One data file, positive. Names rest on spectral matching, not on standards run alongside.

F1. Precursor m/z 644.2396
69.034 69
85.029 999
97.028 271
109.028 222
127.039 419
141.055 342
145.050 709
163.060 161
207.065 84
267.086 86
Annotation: Ion formula C25H42NO18+; adduct and structure open. Retention time: 0.4 min.
Annotated peaks: 267.086 = C13H15O6+; 207.065 = C11H11O4+; 163.060 = C6H11O5+; 145.050 = C6H9O4+; 141.055 = C7H9O3+; 127.039 = C6H7O3+; 109.028 = C6H5O2+; 97.028 = C5H5O2+; 85.029 = C4H5O2+; 69.034 = C4H5O+

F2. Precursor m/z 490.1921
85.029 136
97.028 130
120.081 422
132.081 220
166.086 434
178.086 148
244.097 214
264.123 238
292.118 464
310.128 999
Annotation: Ion formula C21H32NO12+; adduct and structure open. Retention time: 0.5 min.
Annotated peaks: 310.128 = C15H20NO6+ (loss of C6H12O6); 292.118 = C15H18NO5+ (loss of C6H14O7); 264.123 = C14H18NO4+; 244.097 = C14H14NO3+; 178.086 = C10H12NO2+; 166.086 = C9H12NO2+; 132.081 = C9H10N+; 120.081 = C8H10N+; 97.028 = C5H5O2+; 85.029 = C4H5O2+

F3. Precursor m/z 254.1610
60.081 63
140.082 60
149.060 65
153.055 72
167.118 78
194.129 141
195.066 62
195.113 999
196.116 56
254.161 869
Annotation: Ion formula C11H20N5O2+; adduct and structure open. Likely class: Carboxylic acids and derivatives. Retention time: 0.4 min.
Annotated peaks: 254.161 = precursor; 195.113 = C10H15N2O2+ (loss of CH5N3); 194.129 = C10H16N3O+ (loss of CH4N2O); 167.118 = C9H15N2O+ (loss of C2H5N3O); 140.082 = C6H10N3O+ (loss of C5H10N2O); 60.081 = C3H10N+ (loss of C8H10N4O2)

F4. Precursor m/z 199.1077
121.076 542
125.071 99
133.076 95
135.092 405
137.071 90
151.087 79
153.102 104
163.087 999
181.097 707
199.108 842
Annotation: Likely formula C9H14N2O3 ([M+H]+, ion C9H15N2O3+). Likely class: Diazines. Retention time: 0.4 min.
Chance of each structure for C9H14N2O3 [M+H]+: 2-Methyl-3-(2',3',4'-trihydroxybutyl)pyrazine, Cc1nccnc1CC(O)C(O)CO (26%); 4-(6-methylpyrazin-2-yl)butane-1,2,3-triol, Cc1cncc(CC(O)C(O)CO)n1 (22%); not listed (52%)
Annotated peaks: 199.108 = precursor; 181.097 = C9H13N2O2+ (loss of H2O); 163.087 = C9H11N2O+ (loss of 2 H2O); 153.102 = C8H13N2O+ (loss of CH2O2); 151.087 = C8H11N2O+ (loss of CH4O2); 137.071 = C7H9N2O+ (loss of C2H6O2); 135.092 = C8H11N2+ (loss of CH2O2 + H2O); 133.076 = C8H9N2+ (loss of CH6O3); 125.071 = C6H9N2O+ (loss of C3H6O2); 121.076 = C7H9N2+ (loss of C2H6O3)

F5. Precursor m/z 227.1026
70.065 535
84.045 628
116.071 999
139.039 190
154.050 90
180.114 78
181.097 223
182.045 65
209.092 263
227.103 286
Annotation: PyroGlu-Pro, C10H14N2O4, [M+H]+, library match (level 2). SMILES O=C1CCC(C(=O)N2CCCC2C(=O)O)N1. Retention time: 0.5 min.
Annotated peaks: 227.103 = precursor; 209.092 = C10H13N2O3+ (loss of H2O); 182.045 = C8H8NO4+ (loss of C2H7N); 181.097 = C9H13N2O2+ (loss of CH2O2); 154.050 = C7H8NO3+ (loss of C3H7NO); 139.039 = C7H7O3+ (loss of C3H8N2O); 116.071 = C5H10NO2+ (loss of C5H5NO2); 84.045 = C4H6NO+ (loss of C6H9NO3); 70.065 = C4H8N+ pyrrolinium (proline/pyrrolidine immonium)

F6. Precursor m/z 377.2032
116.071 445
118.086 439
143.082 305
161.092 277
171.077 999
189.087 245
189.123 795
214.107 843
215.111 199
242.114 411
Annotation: Likely formula C15H28N4O7 ([M+H]+, ion C15H29N4O7+). Retention time: 0.5 min.
Chance of each structure for C15H28N4O7 [M+H]+: CC(NC(=O)C(NC(=O)C(N)CO)C(C)O)C(=O)NC(C(=O)O)C(C)C (in silico) (17%); not listed (83%)
Annotated peaks: 242.114 = C10H16N3O4+ (loss of C5H13NO3); 214.107 = C10H16NO4+ (loss of C5H13N3O3); 189.123 = C8H17N2O3+ (loss of C7H12N2O4); 189.087 = C7H13N2O4+ (loss of C8H16N2O3); 171.077 = C7H11N2O3+; 161.092 = C6H13N2O3+; 143.082 = C6H11N2O2+; 118.086 = C5H12NO2+; 116.071 = C5H10NO2+

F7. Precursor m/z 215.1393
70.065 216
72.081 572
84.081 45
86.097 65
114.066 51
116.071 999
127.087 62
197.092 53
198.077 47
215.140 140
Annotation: [M+H]+, C10H18N2O3, CC(C)C(N)C(=O)N1CCCC1C(=O)O, Valylproline [level 2]. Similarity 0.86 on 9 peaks. Retention time: 0.5 min.
Annotated peaks: 215.140 = precursor; 127.087 = C6H11N2O+ (loss of C4H8O2); 116.071 = C5H10NO2+ (loss of C5H9NO); 86.097 = C5H12N+ (loss of C5H7NO3); 84.081 = C5H10N+ (loss of C5H9NO3); 72.081 = C4H10N+ valine immonium; 70.065 = C4H8N+ pyrrolinium (proline/pyrrolidine immonium)

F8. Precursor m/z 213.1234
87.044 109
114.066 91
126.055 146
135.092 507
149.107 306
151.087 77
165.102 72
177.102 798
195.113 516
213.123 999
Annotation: Likely formula C10H16N2O3 ([M+H]+, ion C10H17N2O3+). Retention time: 0.6 min.
Annotated peaks: 213.123 = precursor; 195.113 = C10H15N2O2+ (loss of H2O); 177.102 = C10H13N2O+ (loss of 2 H2O); 165.102 = C9H13N2O+ (loss of CH4O2); 151.087 = C8H11N2O+ (loss of C2H6O2); 149.107 = C9H13N2+ (loss of CH2O2 + H2O); 135.092 = C8H11N2+ (loss of C2H6O3); 126.055 = C6H8NO2+ (loss of C4H9NO); 87.044 = C4H7O2+ (loss of C6H10N2O)

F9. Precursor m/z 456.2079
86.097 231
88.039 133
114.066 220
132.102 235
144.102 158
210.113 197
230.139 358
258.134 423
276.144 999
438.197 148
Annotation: Likely formula C18H33NO12 ([M+H]+, ion C18H34NO12+). Retention time: 0.4 min.
Chance of each structure for C18H33NO12 [M+H]+: CC(C)CC(NCC1(O)OCC(O)C(OC2OC(CO)C(O)C(O)C2O)C1O)C(=O)O (23%); CC(C)CC(NCC1(O)OC(CO)C(OC2OC(CO)C(O)C(O)C2O)C1O)C(=O)O (13%); not listed (64%)
Annotated peaks: 438.197 = C18H32NO11+ (loss of H2O); 276.144 = C12H22NO6+ (loss of C6H12O6); 258.134 = C12H20NO5+ (loss of C6H14O7); 230.139 = C11H20NO4+; 210.113 = C11H16NO3+; 144.102 = C7H14NO2+; 132.102 = C6H14NO2+; 88.039 = C3H6NO2+; 86.097 = C5H12N+

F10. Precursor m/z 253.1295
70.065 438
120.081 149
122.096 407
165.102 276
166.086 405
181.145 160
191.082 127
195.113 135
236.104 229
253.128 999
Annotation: Likely formula C11H16N4O3 ([M+H]+, ion C11H17N4O3+). Retention time: 0.6 min.
Annotated peaks: 253.128 = precursor; 195.113 = C10H15N2O2+ (loss of CH2N2O); 191.082 = C10H11N2O2+ (loss of CH6N2O); 181.145 = C9H17N4+ (loss of C2O3); 166.086 = C9H12NO2+ (loss of C2H5N3O); 165.102 = C9H13N2O+ (loss of C2H4N2O2); 122.096 = C8H12N+ (loss of C3H5N3O3); 120.081 = C8H10N+ (loss of C3H7N3O3); 70.065 = C4H8N+ (loss of C7H9N3O3)

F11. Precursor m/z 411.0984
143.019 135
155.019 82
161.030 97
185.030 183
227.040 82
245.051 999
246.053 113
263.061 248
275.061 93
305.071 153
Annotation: Not annotated. Retention time: 0.3 min.

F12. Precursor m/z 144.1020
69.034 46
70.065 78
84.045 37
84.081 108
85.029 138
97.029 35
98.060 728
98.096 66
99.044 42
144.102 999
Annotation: Ion formula C7H14NO2+; adduct and structure open. Retention time: 0.4 min.
Annotated peaks: 144.102 = precursor; 99.044 = C5H7O2+ (loss of C2H7N); 98.096 = C6H12N+ (loss of CH2O2); 98.060 = C5H8NO+ (loss of C2H6O); 85.029 = C4H5O2+ (loss of C3H9N); 84.081 = C5H10N+ (loss of C2H4O2); 84.045 = C4H6NO+ (loss of C3H8O); 70.065 = C4H8N+ (loss of C3H6O2); 69.034 = C4H5O+ (loss of C3H9NO)

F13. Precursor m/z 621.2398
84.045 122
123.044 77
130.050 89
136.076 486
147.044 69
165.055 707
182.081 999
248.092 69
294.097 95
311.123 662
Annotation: Ion formula C28H37N4O12+; adduct and structure open. Retention time: 0.5 min.
Annotated peaks: 311.123 = C14H19N2O6+; 294.097 = C14H16NO6+; 248.092 = C13H14NO4+; 182.081 = C9H12NO3+; 165.055 = C9H9O3+; 147.044 = C9H7O2+; 136.076 = C8H10NO+; 130.050 = C5H8NO3+; 123.044 = C7H7O2+; 84.045 = C4H6NO+

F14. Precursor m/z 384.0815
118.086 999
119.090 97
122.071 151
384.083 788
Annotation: Formula C16H15F2N3O4S ([M+H]+), rings plus double bonds: 10. No structure assigned. Retention time: 0.3 min.
Annotated peaks: 384.083 = precursor; 122.071 = C6H8N3+; 118.086 = C5H12NO2+

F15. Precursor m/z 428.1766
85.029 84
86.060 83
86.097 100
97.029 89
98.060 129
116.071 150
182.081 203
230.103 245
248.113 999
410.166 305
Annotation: Likely formula C16H29NO12 ([M+H]+, ion C16H30NO12+). Retention time: 0.3 min.
Chance of each structure for C16H29NO12 [M+H]+: O=C(O)CCCNCC1(O)OCC(O)C(OC2OC(CO)C(O)C(O)C2O)C1O (in silico) (6%); O=C(O)CCCNCC1(O)OC(CO)C(OC2OC(CO)C(O)C(O)C2O)C1O (in silico) (4%); not listed (90%)
Annotated peaks: 410.166 = C16H28NO11+ (loss of H2O); 248.113 = C10H18NO6+ (loss of C6H12O6); 230.103 = C10H16NO5+ (loss of C6H14O7); 182.081 = C9H12NO3+; 116.071 = C5H10NO2+; 98.060 = C5H8NO+; 97.029 = C5H5O2+; 86.097 = C5H12N+; 86.060 = C4H8NO+; 85.029 = C4H5O2+

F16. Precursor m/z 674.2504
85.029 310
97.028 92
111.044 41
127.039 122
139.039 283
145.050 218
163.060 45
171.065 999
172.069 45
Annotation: Likely formula C26H40O19 ([M+NH4]+, ion C26H44NO19+). Retention time: 0.4 min.
Annotated peaks: 171.065 = C8H11O4+; 163.060 = C6H11O5+; 145.050 = C6H9O4+; 139.039 = C7H7O3+; 127.039 = C6H7O3+; 111.044 = C6H7O2+; 97.028 = C5H5O2+; 85.029 = C4H5O2+

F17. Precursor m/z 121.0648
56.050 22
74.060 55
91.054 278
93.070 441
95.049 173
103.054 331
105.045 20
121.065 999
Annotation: Ion formula C8H9O+; adduct and structure open. Retention time: 0.4 min.
Annotated peaks: 121.065 = precursor; 103.054 = C8H7+ (loss of H2O); 95.049 = C6H7O+ (loss of C2H2); 93.070 = C7H9+ (loss of CO); 91.054 = C7H7+ (loss of CH2O)

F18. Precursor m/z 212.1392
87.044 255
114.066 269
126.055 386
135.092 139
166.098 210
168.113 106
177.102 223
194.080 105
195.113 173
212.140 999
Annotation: Ion formula C10H18N3O2+; adduct and structure open. Retention time: 0.6 min.
Annotated peaks: 212.140 = precursor; 195.113 = C10H15N2O2+ (loss of NH3); 177.102 = C10H13N2O+ (loss of H2O + NH3); 168.113 = C8H14N3O+ (loss of C2H4O); 166.098 = C8H12N3O+ (loss of C2H6O); 135.092 = C8H11N2+ (loss of C2H7NO2); 126.055 = C6H8NO2+ (loss of C4H10N2); 114.066 = C4H8N3O+ (loss of C6H10O); 87.044 = C4H7O2+ (loss of C6H11N3)

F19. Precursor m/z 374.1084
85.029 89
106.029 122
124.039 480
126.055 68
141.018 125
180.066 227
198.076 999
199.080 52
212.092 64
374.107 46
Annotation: Ion formula C15H20NO10+; adduct and structure open. Retention time: 0.5 min.
Annotated peaks: 374.107 = precursor; 212.092 = C10H14NO4+ (loss of C5H6O6); 198.076 = C9H12NO4+ (loss of C6H8O6); 180.066 = C9H10NO3+ (loss of C6H10O7); 141.018 = C6H5O4+; 126.055 = C6H8NO2+; 124.039 = C6H6NO2+; 106.029 = C6H4NO+; 85.029 = C4H5O2+

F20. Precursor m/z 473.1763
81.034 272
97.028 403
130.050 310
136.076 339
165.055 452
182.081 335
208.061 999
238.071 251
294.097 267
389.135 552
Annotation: Likely formula C20H28N2O11 ([M+H]+, ion C20H29N2O11+). Retention time: 0.5 min.
Chance of each structure for C20H28N2O11 [M+H]+: O=C(CCC(NCC(=O)C(O)C(O)C(O)CO)C(=O)O)NC(Cc1ccc(O)cc1)C(=O)O (in silico) (12%); not listed (88%)
Annotated peaks: 389.135 = C19H21N2O7+ (loss of CH8O4); 294.097 = C14H16NO6+ (loss of C6H13NO5); 238.071 = C11H12NO5+; 208.061 = C10H10NO4+; 182.081 = C9H12NO3+; 165.055 = C9H9O3+; 136.076 = C8H10NO+; 130.050 = C5H8NO3+; 97.028 = C5H5O2+; 81.034 = C5H5O+
